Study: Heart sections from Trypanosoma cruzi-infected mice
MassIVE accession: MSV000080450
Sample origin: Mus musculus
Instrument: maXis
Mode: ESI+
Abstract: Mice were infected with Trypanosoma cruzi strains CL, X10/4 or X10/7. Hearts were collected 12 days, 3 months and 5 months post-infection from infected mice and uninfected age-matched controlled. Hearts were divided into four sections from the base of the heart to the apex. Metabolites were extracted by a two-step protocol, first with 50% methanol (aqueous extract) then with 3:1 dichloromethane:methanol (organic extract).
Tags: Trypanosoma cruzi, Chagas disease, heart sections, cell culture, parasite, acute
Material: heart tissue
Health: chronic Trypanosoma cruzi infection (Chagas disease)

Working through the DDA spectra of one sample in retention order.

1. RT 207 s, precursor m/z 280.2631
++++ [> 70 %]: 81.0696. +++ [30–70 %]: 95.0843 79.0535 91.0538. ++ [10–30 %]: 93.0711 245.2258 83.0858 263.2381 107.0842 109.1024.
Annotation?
Ion formula C18H34NO+; adduct and structure open.
Peaks:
- 79.0535 C6H7+
- 81.0696 C6H9+ (C12H25NO lost)
- 83.0858 C6H11+ (C12H23NO lost)
- 91.0538 C7H7+ (C11H27NO lost)
- 93.0711 C7H9+ (C11H25NO lost)
- 95.0843 C7H11+ (C11H23NO lost)
- 107.0842 C8H11+ (C10H23NO lost)
- 109.1024 C8H13+ (C10H21NO lost)
- 245.2258 C18H29+ (H2O + NH3 lost)
- 263.2381 C18H31O+ (NH3 lost)

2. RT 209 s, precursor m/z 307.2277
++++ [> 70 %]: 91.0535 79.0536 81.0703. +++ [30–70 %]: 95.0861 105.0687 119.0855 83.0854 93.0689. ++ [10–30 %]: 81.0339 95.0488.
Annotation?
Ion formula C19H31O3+; adduct and structure open.
Peaks:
- 79.0536 C6H7+
- 81.0339 C5H5O+
- 81.0703 C6H9+
- 83.0854 C6H11+
- 91.0535 C7H7+
- 93.0689 C7H9+
- 95.0488 C6H7O+
- 95.0861 C7H11+
- 105.0687 C8H9+
- 119.0855 C9H11+ (C10H20O3 lost)

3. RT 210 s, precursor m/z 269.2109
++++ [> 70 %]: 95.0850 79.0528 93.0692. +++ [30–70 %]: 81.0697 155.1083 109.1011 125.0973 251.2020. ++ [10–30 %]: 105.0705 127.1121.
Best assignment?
Ion formula C16H29O3+; adduct and structure open.
Peaks:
- 79.0528 C6H7+ (C10H22O3 lost)
- 81.0697 C6H9+ (C10H20O3 lost)
- 93.0692 C7H9+ (C9H20O3 lost)
- 95.0850 C7H11+ (C9H18O3 lost)
- 105.0705 C8H9+ (C8H20O3 lost)
- 109.1011 C8H13+ (C8H16O3 lost)
- 125.0973 C8H13O+ (C8H16O2 lost)
- 127.1121 C8H15O+ (C8H14O2 lost)
- 251.2020 C16H27O2+ (H2O lost)

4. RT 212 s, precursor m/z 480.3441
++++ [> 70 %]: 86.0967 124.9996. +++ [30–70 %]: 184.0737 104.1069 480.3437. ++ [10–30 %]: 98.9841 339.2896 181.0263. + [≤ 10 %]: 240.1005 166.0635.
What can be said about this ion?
C24H51NO6P+; most likely C24H50NO6P as [M+H]+. No structure assigned. Likely class: Glycerophospholipids.
Peaks:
- 86.0967 C5H12N+
- 98.9841 H4O4P+
- 104.1069 C5H14NO+
- 124.9996 C2H6O4P+
- 166.0635 C5H13NO3P+
- 181.0263 C5H10O5P+
- 184.0737 C5H15NO4P+
- 339.2896 C21H39O3+ (C3H12NO3P lost)
- 480.3437 C24H51NO6P+ precursor

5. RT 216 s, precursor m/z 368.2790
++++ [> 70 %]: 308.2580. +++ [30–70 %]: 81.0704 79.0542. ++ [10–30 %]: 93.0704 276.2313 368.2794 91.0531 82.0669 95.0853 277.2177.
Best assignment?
Ion formula C21H38NO4+; adduct and structure open.
Peaks:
- 79.0542 C6H7+
- 81.0704 C6H9+
- 91.0531 C7H7+
- 93.0704 C7H9+
- 95.0853 C7H11+
- 276.2313 C18H30NO+ (C3H8O3 lost)
- 277.2177 C18H29O2+ (C3H9NO2 lost)
- 308.2580 C19H34NO2+ (C2H4O2 lost)
- 368.2794 C21H38NO4+ precursor
